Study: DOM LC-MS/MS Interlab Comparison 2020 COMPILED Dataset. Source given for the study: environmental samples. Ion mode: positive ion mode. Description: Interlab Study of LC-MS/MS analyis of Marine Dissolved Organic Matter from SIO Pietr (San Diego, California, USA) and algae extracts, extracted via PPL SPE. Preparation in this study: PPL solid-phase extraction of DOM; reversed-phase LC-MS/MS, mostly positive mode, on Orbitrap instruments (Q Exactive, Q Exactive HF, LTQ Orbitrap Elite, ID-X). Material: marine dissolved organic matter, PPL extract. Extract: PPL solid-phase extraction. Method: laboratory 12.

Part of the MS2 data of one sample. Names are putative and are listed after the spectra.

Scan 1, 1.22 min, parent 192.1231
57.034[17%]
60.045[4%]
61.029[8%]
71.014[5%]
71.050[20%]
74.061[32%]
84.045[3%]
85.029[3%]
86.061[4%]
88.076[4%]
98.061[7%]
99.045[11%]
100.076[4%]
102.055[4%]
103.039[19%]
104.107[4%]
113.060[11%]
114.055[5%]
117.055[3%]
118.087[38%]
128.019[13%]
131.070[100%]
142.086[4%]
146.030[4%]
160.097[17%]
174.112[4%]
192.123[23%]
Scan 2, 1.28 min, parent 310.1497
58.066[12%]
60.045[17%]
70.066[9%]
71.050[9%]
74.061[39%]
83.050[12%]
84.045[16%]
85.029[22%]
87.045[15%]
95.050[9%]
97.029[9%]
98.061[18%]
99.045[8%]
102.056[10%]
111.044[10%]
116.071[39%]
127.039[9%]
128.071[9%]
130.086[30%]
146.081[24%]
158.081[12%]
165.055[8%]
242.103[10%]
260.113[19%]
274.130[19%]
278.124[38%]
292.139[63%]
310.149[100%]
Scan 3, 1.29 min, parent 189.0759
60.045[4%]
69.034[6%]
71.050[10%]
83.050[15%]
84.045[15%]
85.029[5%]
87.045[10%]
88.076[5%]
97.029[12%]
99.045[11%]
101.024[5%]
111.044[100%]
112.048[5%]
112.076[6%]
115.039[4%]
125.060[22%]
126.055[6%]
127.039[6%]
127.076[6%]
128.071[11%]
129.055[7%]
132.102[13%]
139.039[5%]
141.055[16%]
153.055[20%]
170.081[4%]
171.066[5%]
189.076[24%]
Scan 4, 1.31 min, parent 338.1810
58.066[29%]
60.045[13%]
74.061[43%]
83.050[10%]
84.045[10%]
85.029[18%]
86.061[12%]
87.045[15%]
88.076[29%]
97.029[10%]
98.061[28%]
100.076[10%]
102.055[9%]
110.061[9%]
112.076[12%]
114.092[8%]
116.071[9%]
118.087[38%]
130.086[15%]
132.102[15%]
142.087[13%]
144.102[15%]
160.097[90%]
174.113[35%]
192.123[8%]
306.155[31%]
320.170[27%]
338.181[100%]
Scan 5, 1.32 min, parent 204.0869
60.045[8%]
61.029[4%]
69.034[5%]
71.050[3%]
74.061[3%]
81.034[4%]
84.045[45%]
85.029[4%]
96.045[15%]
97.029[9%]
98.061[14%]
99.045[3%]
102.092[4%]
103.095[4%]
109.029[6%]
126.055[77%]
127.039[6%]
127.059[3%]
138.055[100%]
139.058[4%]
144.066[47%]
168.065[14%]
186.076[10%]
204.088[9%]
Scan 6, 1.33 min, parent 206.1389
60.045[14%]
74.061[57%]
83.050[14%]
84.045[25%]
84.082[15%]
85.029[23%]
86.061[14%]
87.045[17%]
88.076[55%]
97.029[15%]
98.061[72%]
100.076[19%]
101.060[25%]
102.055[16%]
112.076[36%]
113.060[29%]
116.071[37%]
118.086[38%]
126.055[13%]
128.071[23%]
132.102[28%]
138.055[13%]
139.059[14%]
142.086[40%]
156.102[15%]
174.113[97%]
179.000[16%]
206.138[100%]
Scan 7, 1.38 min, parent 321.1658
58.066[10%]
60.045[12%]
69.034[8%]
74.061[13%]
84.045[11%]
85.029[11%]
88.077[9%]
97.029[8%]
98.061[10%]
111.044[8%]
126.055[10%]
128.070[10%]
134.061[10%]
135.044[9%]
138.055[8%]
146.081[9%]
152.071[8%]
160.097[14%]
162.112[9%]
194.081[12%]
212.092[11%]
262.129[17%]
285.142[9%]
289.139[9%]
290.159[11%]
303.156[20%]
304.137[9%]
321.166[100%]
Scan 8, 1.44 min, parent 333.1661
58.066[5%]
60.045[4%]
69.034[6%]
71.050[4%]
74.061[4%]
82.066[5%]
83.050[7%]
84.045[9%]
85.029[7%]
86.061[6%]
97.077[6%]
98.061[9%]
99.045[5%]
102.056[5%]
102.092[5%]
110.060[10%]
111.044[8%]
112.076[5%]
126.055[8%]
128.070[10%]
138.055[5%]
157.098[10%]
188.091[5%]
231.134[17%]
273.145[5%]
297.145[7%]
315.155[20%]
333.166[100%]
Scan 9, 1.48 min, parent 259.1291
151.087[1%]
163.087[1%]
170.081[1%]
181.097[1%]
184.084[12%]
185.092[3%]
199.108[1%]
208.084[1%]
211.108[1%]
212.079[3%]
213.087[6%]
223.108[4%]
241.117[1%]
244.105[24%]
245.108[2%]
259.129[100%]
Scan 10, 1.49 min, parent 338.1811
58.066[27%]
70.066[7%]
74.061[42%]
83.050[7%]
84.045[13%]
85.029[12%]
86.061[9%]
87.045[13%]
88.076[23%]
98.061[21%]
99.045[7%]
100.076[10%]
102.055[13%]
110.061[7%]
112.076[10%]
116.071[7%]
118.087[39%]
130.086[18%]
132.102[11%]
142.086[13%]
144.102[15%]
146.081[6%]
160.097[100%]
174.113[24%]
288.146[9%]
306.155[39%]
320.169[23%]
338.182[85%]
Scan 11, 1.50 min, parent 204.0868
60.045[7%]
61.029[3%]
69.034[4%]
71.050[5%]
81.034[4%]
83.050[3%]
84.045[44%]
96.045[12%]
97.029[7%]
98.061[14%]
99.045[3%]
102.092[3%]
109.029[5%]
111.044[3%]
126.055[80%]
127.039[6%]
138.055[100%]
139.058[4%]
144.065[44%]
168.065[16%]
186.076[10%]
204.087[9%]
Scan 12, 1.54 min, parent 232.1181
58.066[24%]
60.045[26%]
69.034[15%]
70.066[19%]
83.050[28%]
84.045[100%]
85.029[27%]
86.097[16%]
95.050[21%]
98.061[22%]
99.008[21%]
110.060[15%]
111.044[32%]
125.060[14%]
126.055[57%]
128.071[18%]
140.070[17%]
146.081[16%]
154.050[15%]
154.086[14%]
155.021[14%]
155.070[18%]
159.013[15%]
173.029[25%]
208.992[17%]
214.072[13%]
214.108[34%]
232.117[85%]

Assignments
1 (192.1231): Composition C8H18NO4+; not identified further.
Peaks: 57.034: C3H5O+ (loss of C5H13NO3) | 61.029: C2H5O2+ (loss of C6H13NO2) | 71.014: C3H3O2+ (loss of C5H15NO2) | 71.050: C4H7O+ (loss of C4H11NO3) | 74.061: C3H8NO+ (loss of C5H10O3) | 98.061: C5H8NO+ (loss of C3H10O3) | 99.045: C5H7O2+ (loss of C3H11NO2) | 102.055: C4H8NO2+ (loss of C4H10O2) | 103.039: C4H7O3+ (loss of C4H11NO) | 113.060: C6H9O2+ (loss of C2H9NO2) | 114.055: C5H8NO2+ (loss of C3H10O2) | 118.087: C5H12NO2+ (loss of C3H6O2) | 131.070: C6H11O3+ (loss of C2H7NO) | 160.097: C7H14NO3+ (loss of CH4O) | 192.123: C8H18NO4+ precursor
2 (310.1497): Composition C12H24NO8+; not identified further.
Peaks: 58.066: C3H8N+ | 60.045: C2H6NO+ | 70.066: C4H8N+ | 71.050: C4H7O+ | 74.061: C3H8NO+ | 83.050: C5H7O+ | 84.045: C4H6NO+ | 85.029: C4H5O2+ | 87.045: C4H7O2+ | 95.050: C6H7O+ | 97.029: C5H5O2+ | 98.061: C5H8NO+ | 99.045: C5H7O2+ | 102.056: C4H8NO2+ | 111.044: C6H7O2+ (loss of C6H17NO6) | 116.071: C5H10NO2+ (loss of C7H14O6) | 127.039: C6H7O3+ (loss of C6H17NO5) | 128.071: C6H10NO2+ (loss of C6H14O6) | 130.086: C6H12NO2+ (loss of C6H12O6) | 146.081: C6H12NO3+ (loss of C6H12O5) | 158.081: C7H12NO3+ (loss of C5H12O5) | 165.055: C9H9O3+ (loss of C3H15NO5) | 242.103: C11H16NO5+ (loss of CH8O3) | 260.113: C11H18NO6+ (loss of CH6O2) | 274.130: C12H20NO6+ (loss of 2 H2O) | 278.124: C11H20NO7+ (loss of CH4O) | 292.139: C12H22NO7+ (loss of H2O) | 310.149: C12H24NO8+ precursor
3 (189.0759): Composition C8H13O5+; not identified further. (p = 1.00).
Peaks: 69.034: C4H5O+ (loss of C4H8O4) | 71.050: C4H7O+ (loss of C4H6O4) | 83.050: C5H7O+ (loss of C3H6O4) | 85.029: C4H5O2+ (loss of C4H8O3) | 87.045: C4H7O2+ (loss of C4H6O3) | 97.029: C5H5O2+ (loss of C3H8O3) | 99.045: C5H7O2+ (loss of C3H6O3) | 101.024: C4H5O3+ (loss of C4H8O2) | 111.044: C6H7O2+ (loss of C2H6O3) | 115.039: C5H7O3+ (loss of C3H6O2) | 125.060: C7H9O2+ (loss of CH2O2 + H2O) | 127.039: C6H7O3+ (loss of C2H6O2) | 127.076: C7H11O2+ (loss of CH2O3) | 129.055: C6H9O3+ (loss of C2H4O2) | 139.039: C7H7O3+ (loss of CH6O2) | 141.055: C7H9O3+ (loss of CH4O2) | 153.055: C8H9O3+ (loss of 2 H2O) | 171.066: C8H11O4+ (loss of H2O) | 189.076: C8H13O5+ precursor
4 (338.1810): Composition C14H28NO8+; not identified further. Class: Organooxygen compounds. (p = 1.00).
Peaks: 58.066: C3H8N+ | 60.045: C2H6NO+ | 74.061: C3H8NO+ | 83.050: C5H7O+ | 84.045: C4H6NO+ | 85.029: C4H5O2+ | 86.061: C4H8NO+ | 87.045: C4H7O2+ | 88.076: C4H10NO+ | 97.029: C5H5O2+ | 98.061: C5H8NO+ | 100.076: C5H10NO+ | 102.055: C4H8NO2+ | 110.061: C6H8NO+ | 112.076: C6H10NO+ | 114.092: C6H12NO+ | 116.071: C5H10NO2+ | 118.087: C5H12NO2+ | 130.086: C6H12NO2+ | 132.102: C6H14NO2+ | 142.087: C7H12NO2+ (loss of C7H16O6) | 144.102: C7H14NO2+ (loss of C7H14O6) | 160.097: C7H14NO3+ (loss of C7H14O5) | 174.113: C8H16NO3+ (loss of C6H12O5) | 192.123: C8H18NO4+ (loss of C6H10O4) | 306.155: C13H24NO7+ (loss of CH4O) | 338.181: C14H28NO8+ precursor
5 (204.0869): Composition C8H14NO5+; not identified further. Class: Organooxygen compounds. (p = 1.00).
Peaks: 60.045: C2H6NO+ (loss of C6H8O4) | 69.034: C4H5O+ (loss of C4H9NO4) | 84.045: C4H6NO+ (loss of C4H8O4) | 85.029: C4H5O2+ (loss of C4H9NO3) | 96.045: C5H6NO+ (loss of C3H8O4) | 97.029: C5H5O2+ (loss of C3H9NO3) | 98.061: C5H8NO+ (loss of C3H6O4) | 102.092: C5H12NO+ (loss of C3H2O4) | 109.029: C6H5O2+ (loss of C2H9NO3) | 126.055: C6H8NO2+ (loss of C2H6O3) | 127.039: C6H7O3+ (loss of C2H7NO2) | 138.055: C7H8NO2+ (loss of CH6O3) | 144.066: C6H10NO3+ (loss of C2H4O2) | 168.065: C8H10NO3+ (loss of 2 H2O) | 186.076: C8H12NO4+ (loss of H2O) | 204.088: C8H14NO5+ precursor
6 (206.1389): Composition C9H20NO4+; not identified further. (p = 1.00).
Peaks: 60.045: C2H6NO+ (loss of C7H14O3) | 74.061: C3H8NO+ (loss of C6H12O3) | 83.050: C5H7O+ (loss of C4H13NO3) | 84.045: C4H6NO+ (loss of C5H14O3) | 84.082: C5H10N+ (loss of C4H10O4) | 85.029: C4H5O2+ (loss of C5H15NO2) | 86.061: C4H8NO+ (loss of C5H12O3) | 87.045: C4H7O2+ (loss of C5H13NO2) | 88.076: C4H10NO+ (loss of C5H10O3) | 97.029: C5H5O2+ (loss of C4H15NO2) | 98.061: C5H8NO+ (loss of C4H12O3) | 100.076: C5H10NO+ (loss of C4H10O3) | 101.060: C5H9O2+ (loss of C4H11NO2) | 102.055: C4H8NO2+ (loss of C5H12O2) | 112.076: C6H10NO+ (loss of C3H10O3) | 113.060: C6H9O2+ (loss of C3H11NO2) | 116.071: C5H10NO2+ (loss of C4H10O2) | 118.086: C5H12NO2+ (loss of C4H8O2) | 126.055: C6H8NO2+ (loss of C3H12O2) | 128.071: C6H10NO2+ (loss of C3H10O2) | 132.102: C6H14NO2+ (loss of C3H6O2) | 142.086: C7H12NO2+ (loss of C2H8O2) | 156.102: C8H14NO2+ (loss of CH6O2) | 174.113: C8H16NO3+ (loss of CH4O) | 206.138: C9H20NO4+ precursor
7 (321.1658): C13H25N2O7+; most likely C13H24N2O7 as [M+H]+. No structure assigned.
Peaks: 58.066: C3H8N+ | 60.045: C2H6NO+ | 69.034: C4H5O+ | 74.061: C3H8NO+ | 84.045: C4H6NO+ | 85.029: C4H5O2+ | 88.077: C4H10NO+ | 97.029: C5H5O2+ | 98.061: C5H8NO+ | 111.044: C6H7O2+ | 126.055: C6H8NO2+ (loss of C7H17NO5) | 128.070: C6H10NO2+ (loss of C7H15NO5) | 134.061: C8H8NO+ (loss of C5H17NO6) | 135.044: C8H7O2+ (loss of C5H18N2O5) | 138.055: C7H8NO2+ (loss of C6H17NO5) | 146.081: C6H12NO3+ (loss of C7H13NO4) | 152.071: C8H10NO2+ (loss of C5H15NO5) | 160.097: C7H14NO3+ (loss of C6H11NO4) | 162.112: C7H16NO3+ (loss of C6H9NO4) | 194.081: C10H12NO3+ (loss of C3H13NO4) | 212.092: C10H14NO4+ (loss of C3H11NO3) | 262.129: C11H20NO6+ (loss of C2H5NO) | 303.156: C13H23N2O6+ (loss of H2O) | 321.166: C13H25N2O7+ precursor
8 (333.1661): C14H25N2O7+; most likely C14H24N2O7 as [M+H]+. No structure assigned. (p = 0.78).
Peaks: 58.066: C3H8N+ | 60.045: C2H6NO+ | 69.034: C4H5O+ | 71.050: C4H7O+ | 74.061: C3H8NO+ | 82.066: C5H8N+ | 83.050: C5H7O+ | 84.045: C4H6NO+ | 85.029: C4H5O2+ | 86.061: C4H8NO+ | 97.077: C5H9N2+ | 98.061: C5H8NO+ | 99.045: C5H7O2+ | 102.056: C4H8NO2+ | 102.092: C5H12NO+ | 110.060: C6H8NO+ | 111.044: C6H7O2+ | 112.076: C6H10NO+ | 126.055: C6H8NO2+ | 128.070: C6H10NO2+ | 138.055: C7H8NO2+ (loss of C7H17NO5) | 157.098: C7H13N2O2+ (loss of C7H12O5) | 231.134: C10H19N2O4+ (loss of C4H6O3) | 273.145: C12H21N2O5+ (loss of C2H4O2) | 297.145: C14H21N2O5+ (loss of 2 H2O) | 315.155: C14H23N2O6+ (loss of H2O) | 333.166: C14H25N2O7+ precursor
9 (259.1291): Composition C11H19N2O5+; not identified further. (p = 1.00).
Peaks: 151.087: C8H11N2O+ (loss of C3H8O4) | 170.081: C8H12NO3+ (loss of C3H7NO2) | 184.084: C8H12N2O3+• | 185.092: C8H13N2O3+ (loss of C3H6O2) | 199.108: C9H15N2O3+ (loss of C2H4O2) | 211.108: C10H15N2O3+ (loss of CH4O2) | 213.087: C9H13N2O4+ (loss of C2H6O) | 223.108: C11H15N2O3+ (loss of 2 H2O) | 244.105: C10H16N2O5+• | 259.129: C11H19N2O5+ precursor
10 (338.1811): C14H28NO8+; most likely C14H27NO8 as [M+H]+. No structure assigned. Class: Organooxygen compounds.
Peaks: 58.066: C3H8N+ | 70.066: C4H8N+ | 74.061: C3H8NO+ | 83.050: C5H7O+ | 84.045: C4H6NO+ | 85.029: C4H5O2+ | 86.061: C4H8NO+ | 87.045: C4H7O2+ | 88.076: C4H10NO+ | 98.061: C5H8NO+ | 99.045: C5H7O2+ | 100.076: C5H10NO+ | 102.055: C4H8NO2+ | 110.061: C6H8NO+ | 112.076: C6H10NO+ | 116.071: C5H10NO2+ | 118.087: C5H12NO2+ | 130.086: C6H12NO2+ | 132.102: C6H14NO2+ | 142.086: C7H12NO2+ (loss of C7H16O6) | 144.102: C7H14NO2+ (loss of C7H14O6) | 146.081: C6H12NO3+ (loss of C8H16O5) | 160.097: C7H14NO3+ (loss of C7H14O5) | 174.113: C8H16NO3+ (loss of C6H12O5) | 288.146: C13H22NO6+ (loss of CH6O2) | 338.182: C14H28NO8+ precursor
11 (204.0868): Composition C8H14NO5+; not identified further. Class: Organooxygen compounds.
Peaks: 60.045: C2H6NO+ (loss of C6H8O4) | 71.050: C4H7O+ (loss of C4H7NO4) | 84.045: C4H6NO+ (loss of C4H8O4) | 96.045: C5H6NO+ (loss of C3H8O4) | 97.029: C5H5O2+ (loss of C3H9NO3) | 98.061: C5H8NO+ (loss of C3H6O4) | 109.029: C6H5O2+ (loss of C2H9NO3) | 126.055: C6H8NO2+ (loss of C2H6O3) | 127.039: C6H7O3+ (loss of C2H7NO2) | 138.055: C7H8NO2+ (loss of CH6O3) | 144.065: C6H10NO3+ (loss of C2H4O2) | 168.065: C8H10NO3+ (loss of 2 H2O) | 186.076: C8H12NO4+ (loss of H2O) | 204.087: C8H14NO5+ precursor
12 (232.1181): Composition C10H18NO5+; not identified further.
Peaks: 58.066: C3H8N+ (loss of C7H10O5) | 60.045: C2H6NO+ (loss of C8H12O4) | 69.034: C4H5O+ (loss of C6H13NO4) | 70.066: C4H8N+ (loss of C6H10O5) | 83.050: C5H7O+ (loss of C5H11NO4) | 84.045: C4H6NO+ (loss of C6H12O4) | 85.029: C4H5O2+ (loss of C6H13NO3) | 86.097: C5H12N+ (loss of C5H6O5) | 95.050: C6H7O+ (loss of C4H11NO4) | 98.061: C5H8NO+ (loss of C5H10O4) | 99.008: C4H3O3+ (loss of C6H15NO2) | 110.060: C6H8NO+ (loss of C4H10O4) | 111.044: C6H7O2+ (loss of C4H11NO3) | 125.060: C7H9O2+ (loss of C3H9NO3) | 126.055: C6H8NO2+ (loss of C4H10O3) | 128.071: C6H10NO2+ (loss of C4H8O3) | 140.070: C7H10NO2+ (loss of C3H8O3) | 146.081: C6H12NO3+ (loss of C4H6O2) | 154.050: C7H8NO3+ (loss of C3H10O2) | 154.086: C8H12NO2+ (loss of C2H6O3) | 155.070: C8H11O3+ (loss of C2H7NO2) | 214.108: C10H16NO4+ (loss of H2O) | 232.117: C10H18NO5+ precursor
